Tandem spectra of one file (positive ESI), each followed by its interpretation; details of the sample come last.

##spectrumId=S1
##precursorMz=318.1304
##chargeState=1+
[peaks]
- 70.066,0.192 = C4H8N+
- 81.034,0.072 = C5H5O+
- 84.082,0.401 = C5H10N+
- 95.061,0.132 = C5H7N2+
- 110.072,0.067 = C5H8N3+
- 112.087,0.056 = C5H10N3+
- 116.071,0.064 = C5H10NO2+
- 130.050,0.056 = C5H8NO3+
- 130.087,1.000 = C6H12NO2+
- 131.090,0.072
- 158.093,0.118 = C6H12N3O2+
- 189.087,0.050 = C7H13N2O4+
- 190.098,0.112 = C10H12N3O+
- 203.151,0.080
- 238.119,0.077 = C11H16N3O3+ (CH4O4 lost)
- 300.117,0.053
- 301.143,0.057
- 318.127,0.113 = C12H20N3O7+ precursor
Annotation: Formula C12H19N3O7 ([M+H]+), rings plus double bonds: 5. No structure assigned. Retention 0.8 min.

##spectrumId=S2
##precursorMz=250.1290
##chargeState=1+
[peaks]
- 71.014,0.130 = C3H3O2+
- 72.082,0.227 = C4H10N+
- 87.045,0.163 = C4H7O2+
- 88.040,0.376 = C3H6NO2+
- 88.077,0.233 = C4H10NO+
- 89.024,0.244 = C3H5O3+
- 97.029,0.159 = C5H5O2+
- 98.024,0.140 = C4H4NO2+
- 98.061,0.118 = C5H8NO+
- 98.985,0.181
- 116.035,0.147 = C4H6NO3+
- 130.087,0.114 = C6H12NO2+
- 186.040,0.119
- 214.035,0.103
- 214.108,0.356 = C10H16NO4+ (2 H2O lost)
- 232.119,1.000 = C10H18NO5+ (H2O lost)
- 233.122,0.178
- 250.131,0.276 = C10H20NO6+ precursor
Annotation: Likely formula C10H19NO6 ([M+H]+, ion C10H20NO6+). Confidence 0.84. Retention 0.8 min.

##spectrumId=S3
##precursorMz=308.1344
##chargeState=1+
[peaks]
- 81.034,0.174 = C5H5O+
- 84.082,0.329 = C5H10N+
- 85.029,0.132 = C4H5O2+
- 86.061,0.162 = C4H8NO+
- 87.045,0.246 = C4H7O2+
- 97.029,0.224 = C5H5O2+
- 98.061,0.326 = C5H8NO+
- 116.071,0.127 = C5H10NO2+
- 128.071,0.228 = C6H10NO2+
- 130.050,0.237 = C5H8NO3+
- 182.082,0.148 = C9H12NO3+
- 194.082,0.241 = C10H12NO3+
- 208.061,0.131 = C10H10NO4+
- 272.113,0.234 = C12H18NO6+ (2 H2O lost)
- 273.109,0.279
- 290.124,1.000 = C12H20NO7+ (H2O lost)
- 291.124,0.268
- 308.134,0.443 = C12H22NO8+ precursor
Annotation: Best ion formula, uncertain: C12H22NO8+. Confidence 0.82. Retention 0.9 min.

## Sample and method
Species: Cyrtopodium glutiniferum
MS platform: Q Exactive Plus
Preparation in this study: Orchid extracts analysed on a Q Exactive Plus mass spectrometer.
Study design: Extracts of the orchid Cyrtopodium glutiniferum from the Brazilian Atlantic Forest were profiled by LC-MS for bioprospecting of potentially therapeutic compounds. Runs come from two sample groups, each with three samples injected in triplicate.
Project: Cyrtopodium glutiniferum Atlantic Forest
